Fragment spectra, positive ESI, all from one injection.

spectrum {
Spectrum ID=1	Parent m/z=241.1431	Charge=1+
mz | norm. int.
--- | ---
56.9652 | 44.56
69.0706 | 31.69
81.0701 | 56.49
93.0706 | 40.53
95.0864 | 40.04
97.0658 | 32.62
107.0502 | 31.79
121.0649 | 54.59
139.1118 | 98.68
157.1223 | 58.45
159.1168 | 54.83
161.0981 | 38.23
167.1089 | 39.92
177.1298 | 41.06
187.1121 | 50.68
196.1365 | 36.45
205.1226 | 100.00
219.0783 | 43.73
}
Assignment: Level 4: C13H20O4 | [M+H]+. Retention time: 2.6 min.
Peak assignments: m/z 205.1226 C13H17O2+; m/z 187.1121 C13H15O+; m/z 159.1168 C12H15+; m/z 157.1223 C9H17O2+; m/z 139.1118 C9H15O+; m/z 121.0649 C8H9O+; m/z 107.0502 C7H7O+; m/z 97.0658 C6H9O+; m/z 95.0864 C7H11+; m/z 93.0706 C7H9+; m/z 81.0701 C6H9+; m/z 69.0706 C5H9+

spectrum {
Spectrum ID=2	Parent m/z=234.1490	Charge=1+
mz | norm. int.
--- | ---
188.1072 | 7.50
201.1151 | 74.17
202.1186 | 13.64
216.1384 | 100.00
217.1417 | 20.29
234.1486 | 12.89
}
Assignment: The ion is C14H20NO2+. Retention time: 2.6 min.
Peak assignments: m/z 234.1486 precursor; m/z 216.1384 C14H18NO+; m/z 201.1151 C13H15NO+•; m/z 188.1072 C12H14NO+

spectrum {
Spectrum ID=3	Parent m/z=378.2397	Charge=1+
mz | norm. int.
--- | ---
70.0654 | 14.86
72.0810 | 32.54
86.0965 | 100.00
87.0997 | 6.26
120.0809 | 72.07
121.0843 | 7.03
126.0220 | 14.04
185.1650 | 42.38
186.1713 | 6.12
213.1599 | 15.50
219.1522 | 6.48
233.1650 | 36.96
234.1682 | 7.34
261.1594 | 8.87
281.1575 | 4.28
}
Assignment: Likely formula C20H31N3O4 ([M+H]+, ion C20H32N3O4+). Retention time: 2.6 min.
Candidates for C20H31N3O4 [M+H]+, with the chance of each: Ile-Phe-Val, CCC(C)C(N)C(=O)NC(Cc1ccccc1)C(=O)NC(C(=O)O)C(C)C (23%); Leu-Phe-Val, CC(C)CC(N)C(=O)NC(Cc1ccccc1)C(=O)NC(C(=O)O)C(C)C (5%); Leu-Val-Phe, CC(C)CC(N)C(=O)NC(C(=O)NC(Cc1ccccc1)C(=O)O)C(C)C (4%); other (68%)
Peak assignments: m/z 261.1594 C15H21N2O2+; m/z 233.1650 C14H21N2O+; m/z 213.1599 C11H21N2O2+; m/z 185.1650 C10H21N2O+; m/z 120.0809 C8H10N+; m/z 86.0965 C5H12N+; m/z 72.0810 C4H10N+; m/z 70.0654 C4H8N+

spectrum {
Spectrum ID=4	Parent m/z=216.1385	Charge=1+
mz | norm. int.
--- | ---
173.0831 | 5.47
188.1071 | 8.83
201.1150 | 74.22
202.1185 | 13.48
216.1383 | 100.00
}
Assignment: The ion is C14H18NO+. Retention time: 2.6 min.
Peak assignments: m/z 216.1383 precursor; m/z 201.1150 C13H15NO+•; m/z 188.1071 C12H14NO+

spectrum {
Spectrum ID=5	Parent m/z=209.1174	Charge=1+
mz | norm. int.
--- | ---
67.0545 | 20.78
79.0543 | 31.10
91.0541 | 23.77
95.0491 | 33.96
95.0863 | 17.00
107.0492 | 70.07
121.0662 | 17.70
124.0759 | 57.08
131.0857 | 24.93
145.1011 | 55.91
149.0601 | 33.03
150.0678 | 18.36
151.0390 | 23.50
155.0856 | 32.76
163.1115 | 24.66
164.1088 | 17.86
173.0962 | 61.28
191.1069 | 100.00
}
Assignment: The ion is best explained as C12H17O3+. Retention time: 2.7 min.
Peak assignments: m/z 191.1069 C12H15O2+; m/z 173.0962 C12H13O+; m/z 163.1115 C11H15O+; m/z 155.0856 C12H11+; m/z 151.0390 C8H7O3+; m/z 150.0678 C9H10O2+•; m/z 149.0601 C9H9O2+; m/z 145.1011 C11H13+; m/z 131.0857 C10H11+; m/z 107.0492 C7H7O+; m/z 95.0863 C7H11+; m/z 95.0491 C6H7O+; m/z 91.0541 C7H7+; m/z 79.0543 C6H7+; m/z 67.0545 C5H7+

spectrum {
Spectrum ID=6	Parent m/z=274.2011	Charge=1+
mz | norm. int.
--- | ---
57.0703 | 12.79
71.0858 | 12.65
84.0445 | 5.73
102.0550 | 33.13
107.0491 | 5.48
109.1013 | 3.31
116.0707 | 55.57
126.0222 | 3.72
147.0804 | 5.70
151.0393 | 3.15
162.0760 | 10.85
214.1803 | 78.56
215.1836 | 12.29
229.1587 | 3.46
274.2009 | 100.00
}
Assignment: Likely formula C14H27NO4 ([M+H]+, ion C14H28NO4+). Class: Carboxylic acids and derivatives. Retention time: 2.8 min.
Peak assignments: m/z 274.2009 precursor; m/z 214.1803 C12H24NO2+; m/z 162.0760 C6H12NO4+; m/z 147.0804 C10H11O+; m/z 116.0707 C5H10NO2+; m/z 109.1013 C8H13+; m/z 107.0491 C7H7O+; m/z 102.0550 C4H8NO2+; m/z 84.0445 C4H6NO+; m/z 71.0858 C5H11+; m/z 57.0703 C4H9+

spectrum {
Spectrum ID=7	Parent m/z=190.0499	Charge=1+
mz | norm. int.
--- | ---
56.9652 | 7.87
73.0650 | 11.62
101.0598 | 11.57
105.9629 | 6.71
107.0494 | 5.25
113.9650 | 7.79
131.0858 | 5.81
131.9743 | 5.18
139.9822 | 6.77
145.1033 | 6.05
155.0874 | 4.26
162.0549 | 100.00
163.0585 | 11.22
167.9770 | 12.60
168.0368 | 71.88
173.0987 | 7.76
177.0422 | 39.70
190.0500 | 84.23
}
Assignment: Likely formula C10H7NO3 ([M+H]+, ion C10H8NO3+). Retention time: 2.8 min.
Candidates for C10H7NO3 [M+H]+, with the chance of each: Kynurenic acid, O=C(O)c1cc(=O)c2ccccc2[nH]1 (49%); 8-hydroxy-2-quinolinecarboxylic acid, O=C(O)c1ccc2cccc(O)c2n1 (11%); 7-hydroxyquinoline-2-carboxylic acid, O=C(O)c1ccc2ccc(O)cc2n1 (3%); other (37%)
Peak assignments: m/z 190.0500 precursor; m/z 177.0422 C9H7NO3+•; m/z 162.0549 C9H8NO2+; m/z 107.0494 C7H7O+

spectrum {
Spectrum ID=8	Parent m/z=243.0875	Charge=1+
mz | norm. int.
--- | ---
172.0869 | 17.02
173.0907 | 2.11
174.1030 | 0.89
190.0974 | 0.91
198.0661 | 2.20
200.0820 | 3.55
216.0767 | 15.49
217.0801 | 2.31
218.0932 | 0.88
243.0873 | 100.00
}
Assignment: Level 2: lumichrome | C12H10N4O2 | [M+H]+ | c1(C)cc2nc3c(=O)[nH]c(=O)[nH]c3nc2cc1C. Retention time: 2.8 min.
Peak assignments: m/z 243.0873 precursor; m/z 216.0767 C11H10N3O2+; m/z 200.0820 C11H10N3O+; m/z 198.0661 C11H8N3O+; m/z 172.0869 C10H10N3+

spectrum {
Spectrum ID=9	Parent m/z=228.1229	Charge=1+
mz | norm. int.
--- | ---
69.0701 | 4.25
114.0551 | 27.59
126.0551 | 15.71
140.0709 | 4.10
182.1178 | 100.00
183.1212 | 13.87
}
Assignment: Likely formula C11H17NO4 ([M+H]+, ion C11H18NO4+). Retention time: 2.8 min.
Candidates for C11H17NO4 [M+H]+, with the chance of each: 2-(2,6-dioxopiperidin-1-yl)-4-methylpentanoic acid, CC(C)CC(C(=O)O)N1C(=O)CCCC1=O (15%); 2-(2,6-dioxopiperidin-1-yl)-3-methylpentanoic acid, CCC(C)C(C(=O)O)N1C(=O)CCCC1=O (14%); 2-(2,6-dioxopiperidin-1-yl)hexanoic acid, CCCCC(C(=O)O)N1C(=O)CCCC1=O (8%); other (63%)
Peak assignments: m/z 182.1178 C10H16NO2+; m/z 140.0709 C7H10NO2+; m/z 126.0551 C6H8NO2+; m/z 114.0551 C5H8NO2+; m/z 69.0701 C5H9+

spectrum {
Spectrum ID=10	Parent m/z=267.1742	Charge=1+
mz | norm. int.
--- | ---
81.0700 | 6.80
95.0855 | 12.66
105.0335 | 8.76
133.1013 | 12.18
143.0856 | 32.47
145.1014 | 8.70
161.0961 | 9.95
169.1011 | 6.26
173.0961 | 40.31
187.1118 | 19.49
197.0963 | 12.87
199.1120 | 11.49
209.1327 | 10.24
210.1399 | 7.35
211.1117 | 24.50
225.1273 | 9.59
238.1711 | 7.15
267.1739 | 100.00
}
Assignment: The ion is C19H23O+. Retention time: 2.8 min.
Peak assignments: m/z 267.1739 precursor; m/z 238.1711 C18H22+•; m/z 225.1273 C16H17O+; m/z 211.1117 C15H15O+; m/z 210.1399 C16H18+•; m/z 209.1327 C16H17+; m/z 199.1120 C14H15O+; m/z 197.0963 C14H13O+; m/z 187.1118 C13H15O+; m/z 173.0961 C12H13O+; m/z 169.1011 C13H13+; m/z 161.0961 C11H13O+; m/z 145.1014 C11H13+; m/z 143.0856 C11H11+; m/z 133.1013 C10H13+; m/z 105.0335 C7H5O+; m/z 95.0855 C7H11+; m/z 81.0700 C6H9+

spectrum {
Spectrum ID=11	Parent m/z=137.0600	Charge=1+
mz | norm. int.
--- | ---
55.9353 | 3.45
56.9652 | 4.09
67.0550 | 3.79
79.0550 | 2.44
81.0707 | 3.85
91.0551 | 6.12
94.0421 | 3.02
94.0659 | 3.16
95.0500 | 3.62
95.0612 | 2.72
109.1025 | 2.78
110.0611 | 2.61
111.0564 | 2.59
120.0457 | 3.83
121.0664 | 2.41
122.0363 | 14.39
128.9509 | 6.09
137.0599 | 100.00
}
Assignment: The ion is C8H9O2+. Retention time: 2.8 min.
Peak assignments: m/z 137.0599 precursor; m/z 122.0363 C7H6O2+•; m/z 95.0500 C6H7O+; m/z 94.0421 C6H6O+•; m/z 91.0551 C7H7+; m/z 81.0707 C6H9+; m/z 79.0550 C6H7+; m/z 67.0550 C5H7+

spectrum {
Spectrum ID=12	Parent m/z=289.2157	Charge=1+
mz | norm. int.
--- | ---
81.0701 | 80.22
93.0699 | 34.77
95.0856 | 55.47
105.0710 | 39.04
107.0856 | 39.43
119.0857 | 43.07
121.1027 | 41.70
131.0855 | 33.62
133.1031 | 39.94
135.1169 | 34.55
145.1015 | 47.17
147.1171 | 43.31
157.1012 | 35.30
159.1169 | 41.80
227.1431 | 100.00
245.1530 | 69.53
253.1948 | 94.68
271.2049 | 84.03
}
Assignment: Formula C19H28O2 ([M+H]+), rings plus double bonds: 6. No structure assigned. Retention time: 2.8 min.
Peak assignments: m/z 271.2049 C19H27O+; m/z 253.1948 C19H25+; m/z 245.1530 C16H21O2+; m/z 227.1431 C16H19O+; m/z 159.1169 C12H15+; m/z 157.1012 C12H13+; m/z 147.1171 C11H15+; m/z 145.1015 C11H13+; m/z 135.1169 C10H15+; m/z 131.0855 C10H11+; m/z 119.0857 C9H11+; m/z 107.0856 C8H11+; m/z 105.0710 C8H9+; m/z 95.0856 C7H11+; m/z 93.0699 C7H9+; m/z 81.0701 C6H9+

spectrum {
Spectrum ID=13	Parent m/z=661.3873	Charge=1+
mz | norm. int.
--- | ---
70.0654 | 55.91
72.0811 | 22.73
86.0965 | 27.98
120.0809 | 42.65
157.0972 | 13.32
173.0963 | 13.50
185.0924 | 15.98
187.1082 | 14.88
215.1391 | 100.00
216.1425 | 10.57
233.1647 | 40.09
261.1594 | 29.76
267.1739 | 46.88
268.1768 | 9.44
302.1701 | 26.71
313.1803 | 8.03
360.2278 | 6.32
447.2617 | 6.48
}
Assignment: Likely formula C33H52N6O8 ([M+H]+, ion C33H53N6O8+). Retention time: 2.8 min.
Candidates for C33H52N6O8 [M+H]+, with the chance of each: CC(C)CC(NC(=O)C(N)Cc1ccccc1)C(=O)NC(C(=O)NC(CO)C(=O)N1CCCC1C(=O)NC(C(=O)O)C(C)C)C(C)C (in silico) (14%); other (86%)
Peak assignments: m/z 447.2617 C23H35N4O5+; m/z 360.2278 C20H30N3O3+; m/z 313.1803 C20H25O3+; m/z 302.1701 C13H24N3O5+; m/z 267.1739 C19H23O+; m/z 261.1594 C15H21N2O2+; m/z 233.1647 C14H21N2O+; m/z 215.1391 C10H19N2O3+; m/z 187.1082 C8H15N2O3+; m/z 185.0924 C8H13N2O3+; m/z 173.0963 C12H13O+; m/z 157.0972 C7H13N2O2+; m/z 120.0809 C8H10N+; m/z 86.0965 C5H12N+; m/z 72.0811 C4H10N+; m/z 70.0654 C4H8N+

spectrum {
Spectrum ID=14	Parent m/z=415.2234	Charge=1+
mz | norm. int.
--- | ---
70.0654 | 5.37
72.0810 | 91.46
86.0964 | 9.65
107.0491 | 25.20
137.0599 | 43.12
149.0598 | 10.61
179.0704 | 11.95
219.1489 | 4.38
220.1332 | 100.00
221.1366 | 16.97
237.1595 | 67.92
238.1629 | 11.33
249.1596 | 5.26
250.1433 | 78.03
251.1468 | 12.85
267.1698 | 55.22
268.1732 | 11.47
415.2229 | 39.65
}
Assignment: Likely formula C23H30N2O5 ([M+H]+, ion C23H31N2O5+). Retention time: 2.8 min.
Candidates for C23H30N2O5 [M+H]+, with the chance of each: COc1cc(CCC(=O)NCCCCNC(=O)CCc2ccc(O)cc2)ccc1O (in silico) (21%); other (79%)
Peak assignments: m/z 415.2229 precursor; m/z 267.1698 C14H23N2O3+; m/z 250.1433 C14H20NO3+; m/z 249.1596 C14H21N2O2+; m/z 237.1595 C13H21N2O2+; m/z 220.1332 C13H18NO2+; m/z 219.1489 C13H19N2O+; m/z 179.0704 C10H11O3+; m/z 149.0598 C9H9O2+; m/z 137.0599 C8H9O2+; m/z 107.0491 C7H7O+; m/z 86.0964 C5H12N+; m/z 72.0810 C4H10N+; m/z 70.0654 C4H8N+

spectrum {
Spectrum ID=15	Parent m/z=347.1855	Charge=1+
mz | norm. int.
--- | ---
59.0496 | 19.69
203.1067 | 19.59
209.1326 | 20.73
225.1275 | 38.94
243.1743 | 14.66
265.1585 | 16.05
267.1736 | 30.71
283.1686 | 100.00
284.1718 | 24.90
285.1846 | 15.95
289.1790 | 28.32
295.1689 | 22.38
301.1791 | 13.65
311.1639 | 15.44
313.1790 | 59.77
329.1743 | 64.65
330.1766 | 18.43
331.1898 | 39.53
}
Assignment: The ion is C20H27O5+. Retention time: 2.9 min.
Peak assignments: m/z 329.1743 C20H25O4+; m/z 311.1639 C20H23O3+; m/z 301.1791 C19H25O3+; m/z 289.1790 C18H25O3+; m/z 285.1846 C19H25O2+; m/z 283.1686 C19H23O2+; m/z 267.1736 C19H23O+; m/z 265.1585 C19H21O+; m/z 243.1743 C17H23O+; m/z 225.1275 C16H17O+; m/z 209.1326 C16H17+; m/z 203.1067 C13H15O2+; m/z 59.0496 C3H7O+

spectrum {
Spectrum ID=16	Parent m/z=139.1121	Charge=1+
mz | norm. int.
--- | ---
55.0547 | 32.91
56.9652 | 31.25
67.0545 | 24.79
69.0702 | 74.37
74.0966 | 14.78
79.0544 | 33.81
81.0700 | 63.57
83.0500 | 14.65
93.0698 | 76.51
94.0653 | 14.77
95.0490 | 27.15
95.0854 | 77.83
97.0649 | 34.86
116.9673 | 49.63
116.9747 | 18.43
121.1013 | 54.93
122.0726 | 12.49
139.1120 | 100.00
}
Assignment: The ion is C9H15O+. Retention time: 2.9 min.
Peak assignments: m/z 139.1120 precursor; m/z 121.1013 C9H13+; m/z 97.0649 C6H9O+; m/z 95.0854 C7H11+; m/z 95.0490 C6H7O+; m/z 93.0698 C7H9+; m/z 83.0500 C5H7O+; m/z 81.0700 C6H9+; m/z 79.0544 C6H7+; m/z 69.0702 C5H9+; m/z 67.0545 C5H7+; m/z 55.0547 C4H7+

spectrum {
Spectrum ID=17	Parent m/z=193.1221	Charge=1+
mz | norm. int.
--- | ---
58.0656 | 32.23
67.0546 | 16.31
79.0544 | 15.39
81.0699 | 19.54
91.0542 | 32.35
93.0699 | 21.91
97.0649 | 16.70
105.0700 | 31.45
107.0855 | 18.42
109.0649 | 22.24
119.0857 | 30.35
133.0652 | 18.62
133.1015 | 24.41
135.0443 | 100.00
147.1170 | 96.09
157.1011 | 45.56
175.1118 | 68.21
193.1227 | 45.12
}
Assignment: The ion is C12H17O2+. Possibly formed in the source. Retention time: 2.9 min.
Peak assignments: m/z 193.1227 precursor; m/z 175.1118 C12H15O+; m/z 157.1011 C12H13+; m/z 147.1170 C11H15+; m/z 135.0443 C8H7O2+; m/z 133.1015 C10H13+; m/z 133.0652 C9H9O+; m/z 119.0857 C9H11+; m/z 109.0649 C7H9O+; m/z 107.0855 C8H11+; m/z 105.0700 C8H9+; m/z 97.0649 C6H9O+; m/z 93.0699 C7H9+; m/z 91.0542 C7H7+; m/z 81.0699 C6H9+; m/z 79.0544 C6H7+; m/z 67.0546 C5H7+

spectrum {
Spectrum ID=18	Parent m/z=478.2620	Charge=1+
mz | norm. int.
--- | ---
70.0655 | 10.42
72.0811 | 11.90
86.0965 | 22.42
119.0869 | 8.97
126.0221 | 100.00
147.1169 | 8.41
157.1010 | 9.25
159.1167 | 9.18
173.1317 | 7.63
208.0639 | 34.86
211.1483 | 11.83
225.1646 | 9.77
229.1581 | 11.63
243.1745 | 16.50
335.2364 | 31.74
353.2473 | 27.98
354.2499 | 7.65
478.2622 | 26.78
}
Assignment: The ion is C26H40NO5S+. Possibly formed in the source. Retention time: 2.9 min.
Peak assignments: m/z 478.2622 precursor; m/z 353.2473 C24H33O2+; m/z 335.2364 C24H31O+; m/z 243.1745 C17H23O+; m/z 229.1581 C16H21O+; m/z 225.1646 C17H21+; m/z 211.1483 C16H19+; m/z 208.0639 C7H14NO4S+; m/z 173.1317 C13H17+; m/z 159.1167 C12H15+; m/z 157.1010 C12H13+; m/z 147.1169 C11H15+; m/z 126.0221 C2H8NO3S+; m/z 86.0965 C5H12N+; m/z 72.0811 C4H10N+; m/z 70.0655 C4H8N+

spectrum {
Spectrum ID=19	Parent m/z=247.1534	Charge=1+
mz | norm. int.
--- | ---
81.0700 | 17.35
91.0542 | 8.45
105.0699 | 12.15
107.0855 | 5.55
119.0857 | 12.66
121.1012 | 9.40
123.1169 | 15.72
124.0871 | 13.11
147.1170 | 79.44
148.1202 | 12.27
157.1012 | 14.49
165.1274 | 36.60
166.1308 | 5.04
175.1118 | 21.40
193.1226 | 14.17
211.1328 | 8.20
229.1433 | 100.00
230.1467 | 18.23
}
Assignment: Likely formula C12H22O5 ([M+H]+, ion C12H23O5+). Retention time: 2.9 min.
Candidates for C12H22O5 [M+H]+, with the chance of each: 3-hydroxydodecanedioic acid, O=C(O)CCCCCCCCC(O)CC(=O)O (43%); 6-hydroxydodecanedioic acid, O=C(O)CCCCCC(O)CCCCC(=O)O (8%); 5-hydroxydodecanedioic acid, O=C(O)CCCCCCC(O)CCCC(=O)O (5%); other (44%)
Peak assignments: m/z 229.1433 C12H21O4+; m/z 211.1328 C12H19O3+; m/z 193.1226 C12H17O2+; m/z 175.1118 C12H15O+; m/z 165.1274 C11H17O+; m/z 157.1012 C12H13+; m/z 147.1170 C11H15+; m/z 123.1169 C9H15+; m/z 121.1012 C9H13+; m/z 119.0857 C9H11+; m/z 107.0855 C8H11+; m/z 105.0699 C8H9+; m/z 91.0542 C7H7+; m/z 81.0700 C6H9+

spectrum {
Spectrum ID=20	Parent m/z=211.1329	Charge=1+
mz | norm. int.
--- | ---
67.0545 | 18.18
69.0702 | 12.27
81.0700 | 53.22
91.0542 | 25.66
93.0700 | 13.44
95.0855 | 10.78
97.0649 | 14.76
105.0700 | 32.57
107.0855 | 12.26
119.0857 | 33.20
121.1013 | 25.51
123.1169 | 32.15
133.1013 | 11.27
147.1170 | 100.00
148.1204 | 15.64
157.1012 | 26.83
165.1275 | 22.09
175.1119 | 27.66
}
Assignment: The ion is C12H19O3+. Possibly formed in the source. Retention time: 2.9 min.
Peak assignments: m/z 175.1119 C12H15O+; m/z 165.1275 C11H17O+; m/z 157.1012 C12H13+; m/z 147.1170 C11H15+; m/z 133.1013 C10H13+; m/z 123.1169 C9H15+; m/z 121.1013 C9H13+; m/z 119.0857 C9H11+; m/z 107.0855 C8H11+; m/z 105.0700 C8H9+; m/z 97.0649 C6H9O+; m/z 95.0855 C7H11+; m/z 93.0700 C7H9+; m/z 91.0542 C7H7+; m/z 81.0700 C6H9+; m/z 69.0702 C5H9+; m/z 67.0545 C5H7+

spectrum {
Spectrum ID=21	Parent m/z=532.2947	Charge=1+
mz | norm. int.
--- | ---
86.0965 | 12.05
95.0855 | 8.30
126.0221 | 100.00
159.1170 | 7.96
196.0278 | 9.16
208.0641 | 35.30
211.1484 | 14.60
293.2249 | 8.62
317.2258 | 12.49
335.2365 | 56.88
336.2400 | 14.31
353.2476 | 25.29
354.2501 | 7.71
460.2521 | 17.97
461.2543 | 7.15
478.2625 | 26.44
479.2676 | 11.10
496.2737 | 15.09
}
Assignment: Likely formula C26H45NO8S ([M+H]+, ion C26H46NO8S+). Class: Steroids and steroid derivatives. Retention time: 2.9 min.
Candidates for C26H45NO8S [M+H]+, with the chance of each: CC(CCC(=O)NCCS(=O)(=O)O)C1CCC2(O)C3C(O)CC4CC(O)CC(O)C4(C)C3CCC12C (4%); CC(CCC(=O)NCCS(=O)(=O)O)C1CCC2C3C(O)C(O)C4CC(O)CCC4(C)C3CC(O)C12C (in silico) (3%); CC(CCC(=O)NCCS(=O)(=O)O)C1C(O)CC2C3C(O)C(O)C4CC(O)CCC4(C)C3CCC21C (in silico) (3%); other (90%)
Peak assignments: m/z 496.2737 C26H42NO6S+; m/z 478.2625 C26H40NO5S+; m/z 460.2521 C26H38NO4S+; m/z 353.2476 C24H33O2+; m/z 335.2365 C24H31O+; m/z 317.2258 C24H29+; m/z 211.1484 C16H19+; m/z 208.0641 C7H14NO4S+; m/z 196.0278 C5H10NO5S+; m/z 159.1170 C12H15+; m/z 126.0221 C2H8NO3S+; m/z 95.0855 C7H11+; m/z 86.0965 C5H12N+

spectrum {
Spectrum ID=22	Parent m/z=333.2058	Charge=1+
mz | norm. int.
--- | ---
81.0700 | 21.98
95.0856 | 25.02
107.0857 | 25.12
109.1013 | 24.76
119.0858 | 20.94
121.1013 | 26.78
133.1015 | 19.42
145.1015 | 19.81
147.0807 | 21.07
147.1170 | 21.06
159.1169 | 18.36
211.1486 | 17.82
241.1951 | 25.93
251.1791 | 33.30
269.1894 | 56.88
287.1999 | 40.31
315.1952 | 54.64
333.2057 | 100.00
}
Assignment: Likely formula C20H28O4 ([M+H]+, ion C20H29O4+). Retention time: 2.9 min.
Peak assignments: m/z 333.2057 precursor; m/z 315.1952 C20H27O3+; m/z 287.1999 C19H27O2+; m/z 269.1894 C19H25O+; m/z 251.1791 C19H23+; m/z 241.1951 C18H25+; m/z 211.1486 C16H19+; m/z 159.1169 C12H15+; m/z 147.1170 C11H15+; m/z 147.0807 C10H11O+; m/z 145.1015 C11H13+; m/z 133.1015 C10H13+; m/z 121.1013 C9H13+; m/z 119.0858 C9H11+; m/z 109.1013 C8H13+; m/z 107.0857 C8H11+; m/z 95.0856 C7H11+; m/z 81.0700 C6H9+

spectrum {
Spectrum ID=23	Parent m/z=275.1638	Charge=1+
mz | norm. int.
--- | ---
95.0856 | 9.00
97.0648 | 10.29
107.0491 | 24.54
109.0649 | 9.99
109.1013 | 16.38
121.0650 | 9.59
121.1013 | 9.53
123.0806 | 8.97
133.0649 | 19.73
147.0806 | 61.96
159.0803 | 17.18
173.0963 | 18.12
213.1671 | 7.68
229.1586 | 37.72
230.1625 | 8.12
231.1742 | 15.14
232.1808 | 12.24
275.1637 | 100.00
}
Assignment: The ion is C17H23O3+. Retention time: 3.0 min.
Peak assignments: m/z 275.1637 precursor; m/z 231.1742 C16H23O+; m/z 229.1586 C16H21O+; m/z 173.0963 C12H13O+; m/z 159.0803 C11H11O+; m/z 147.0806 C10H11O+; m/z 133.0649 C9H9O+; m/z 123.0806 C8H11O+; m/z 121.1013 C9H13+; m/z 121.0650 C8H9O+; m/z 109.1013 C8H13+; m/z 109.0649 C7H9O+; m/z 107.0491 C7H7O+; m/z 97.0648 C6H9O+; m/z 95.0856 C7H11+

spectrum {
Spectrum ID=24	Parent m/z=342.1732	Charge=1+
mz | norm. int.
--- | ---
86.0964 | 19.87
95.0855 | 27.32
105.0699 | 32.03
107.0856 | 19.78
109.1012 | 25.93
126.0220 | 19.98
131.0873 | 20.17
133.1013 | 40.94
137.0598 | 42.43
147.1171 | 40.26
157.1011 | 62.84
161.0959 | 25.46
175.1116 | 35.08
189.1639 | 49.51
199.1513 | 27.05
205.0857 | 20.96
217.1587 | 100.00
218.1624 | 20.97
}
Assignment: The ion is C17H28NO4S+. Retention time: 3.0 min.
Peak assignments: m/z 217.1587 C15H21O+; m/z 205.0857 C12H13O3+; m/z 199.1513 C12H23S+; m/z 189.1639 C14H21+; m/z 175.1116 C12H15O+; m/z 161.0959 C11H13O+; m/z 157.1011 C12H13+; m/z 147.1171 C11H15+; m/z 137.0598 C8H9O2+; m/z 133.1013 C10H13+; m/z 126.0220 C2H8NO3S+; m/z 109.1012 C8H13+; m/z 107.0856 C8H11+; m/z 105.0699 C8H9+; m/z 95.0855 C7H11+; m/z 86.0964 C5H12N+

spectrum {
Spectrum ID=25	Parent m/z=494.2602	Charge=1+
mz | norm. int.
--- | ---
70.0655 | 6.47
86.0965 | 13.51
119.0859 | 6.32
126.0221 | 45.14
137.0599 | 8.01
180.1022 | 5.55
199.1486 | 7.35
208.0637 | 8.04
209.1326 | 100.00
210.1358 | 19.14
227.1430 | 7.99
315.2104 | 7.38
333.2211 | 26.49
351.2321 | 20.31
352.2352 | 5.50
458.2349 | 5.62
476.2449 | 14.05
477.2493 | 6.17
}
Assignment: The ion is C26H40NO6S+. Class: Steroids and steroid derivatives. Retention time: 3.0 min.
Candidates, with the chance of each: CC(CCC(=O)NCCS(=O)(=O)O)C1CCC2C3C(O)CC4=CC(=O)CCC4(C)C3CC(O)C12C as [M+H-H2O]+ (in silico) (12%); CC(CCC(=O)NCCS(=O)(=O)O)C1CCC2C3C=CC4=CC(=O)CCC4(C)C3CC(O)C12C as [M+H]+ (in silico) (9%); other (79%)
Peak assignments: m/z 476.2449 C26H38NO5S+; m/z 458.2349 C26H36NO4S+; m/z 351.2321 C24H31O2+; m/z 333.2211 C24H29O+; m/z 315.2104 C24H27+; m/z 227.1430 C16H19O+; m/z 209.1326 C16H17+; m/z 208.0637 C7H14NO4S+; m/z 199.1486 C15H19+; m/z 180.1022 C10H14NO2+; m/z 137.0599 C8H9O2+; m/z 126.0221 C2H8NO3S+; m/z 119.0859 C9H11+; m/z 86.0965 C5H12N+; m/z 70.0655 C4H8N+

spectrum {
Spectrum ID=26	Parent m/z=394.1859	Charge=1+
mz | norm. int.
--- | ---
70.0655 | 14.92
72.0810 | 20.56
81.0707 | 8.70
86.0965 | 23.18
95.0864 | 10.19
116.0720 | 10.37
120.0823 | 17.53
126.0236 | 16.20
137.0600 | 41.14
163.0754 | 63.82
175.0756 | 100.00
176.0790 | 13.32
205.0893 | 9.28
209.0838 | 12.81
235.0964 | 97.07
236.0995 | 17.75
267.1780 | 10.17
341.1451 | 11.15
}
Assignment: The ion is C20H28NO7+. Retention time: 3.0 min.
Peak assignments: m/z 341.1451 C16H23NO7+•; m/z 235.0964 C13H15O4+; m/z 209.0838 C14H11NO+•; m/z 175.0756 C11H11O2+; m/z 163.0754 C10H11O2+; m/z 137.0600 C8H9O2+; m/z 95.0864 C7H11+; m/z 81.0707 C6H9+

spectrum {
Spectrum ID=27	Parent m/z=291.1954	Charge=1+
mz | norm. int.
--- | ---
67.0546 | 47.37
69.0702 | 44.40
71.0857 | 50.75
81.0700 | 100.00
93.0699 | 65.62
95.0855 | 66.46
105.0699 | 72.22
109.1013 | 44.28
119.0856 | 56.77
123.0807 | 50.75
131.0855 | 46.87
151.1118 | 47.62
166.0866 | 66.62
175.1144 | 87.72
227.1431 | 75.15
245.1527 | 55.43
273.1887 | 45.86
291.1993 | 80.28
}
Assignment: The ion is C18H27O3+. Retention time: 3.0 min.
Peak assignments: m/z 245.1527 C16H21O2+; m/z 227.1431 C16H19O+; m/z 151.1118 C10H15O+; m/z 131.0855 C10H11+; m/z 123.0807 C8H11O+; m/z 119.0856 C9H11+; m/z 109.1013 C8H13+; m/z 105.0699 C8H9+; m/z 95.0855 C7H11+; m/z 93.0699 C7H9+; m/z 81.0700 C6H9+; m/z 71.0857 C5H11+; m/z 69.0702 C5H9+; m/z 67.0546 C5H7+

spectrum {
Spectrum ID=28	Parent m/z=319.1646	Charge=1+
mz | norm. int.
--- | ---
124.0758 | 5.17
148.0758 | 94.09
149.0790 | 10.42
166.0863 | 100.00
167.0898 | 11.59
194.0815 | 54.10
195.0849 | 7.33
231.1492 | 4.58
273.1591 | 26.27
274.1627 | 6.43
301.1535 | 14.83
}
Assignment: Likely formula C17H22N2O4 ([M+H]+, ion C17H23N2O4+). Retention time: 3.0 min.
Peak assignments: m/z 301.1535 C17H21N2O3+; m/z 273.1591 C16H21N2O2+; m/z 231.1492 C14H19N2O+; m/z 194.0815 C10H12NO3+; m/z 166.0863 C9H12NO2+; m/z 148.0758 C9H10NO+; m/z 124.0758 C7H10NO+

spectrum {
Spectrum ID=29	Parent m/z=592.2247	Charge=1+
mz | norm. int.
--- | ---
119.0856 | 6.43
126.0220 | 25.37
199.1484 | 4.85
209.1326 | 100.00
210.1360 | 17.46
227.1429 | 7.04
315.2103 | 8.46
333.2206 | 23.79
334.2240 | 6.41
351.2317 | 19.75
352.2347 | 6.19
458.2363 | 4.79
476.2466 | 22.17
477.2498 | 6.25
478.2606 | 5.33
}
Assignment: The ion is C26H42NO10S2+. Retention time: 3.0 min.
Peak assignments: m/z 476.2466 C22H38NO10+; m/z 351.2317 C24H31O2+; m/z 333.2206 C24H29O+; m/z 315.2103 C24H27+; m/z 227.1429 C16H19O+; m/z 209.1326 C16H17+; m/z 199.1484 C15H19+; m/z 126.0220 C2H8NO3S+; m/z 119.0856 C9H11+

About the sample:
Organism or sample type: Mus musculus
Mass spectrometer: Q-Exactive
Study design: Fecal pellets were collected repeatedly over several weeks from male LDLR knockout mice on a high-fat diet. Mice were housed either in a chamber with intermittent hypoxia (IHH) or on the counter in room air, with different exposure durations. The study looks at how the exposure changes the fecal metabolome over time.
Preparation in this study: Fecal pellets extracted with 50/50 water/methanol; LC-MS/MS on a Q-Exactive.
Run details: medium: high-fat diet; genotype: LDLR knockout; time: collection 10; cage: 1; setting: In chamber; extract: 50/50 water/methanol; dose: 8 weeks; treatment: intermittent hypoxia (IHH); latitude and longitude as deposited: 32.84 N, 117.26 W; material: feces
Data set: Mouse Fecal Metabolites
Keywords: Mouse, Fecal, Feces
MassIVE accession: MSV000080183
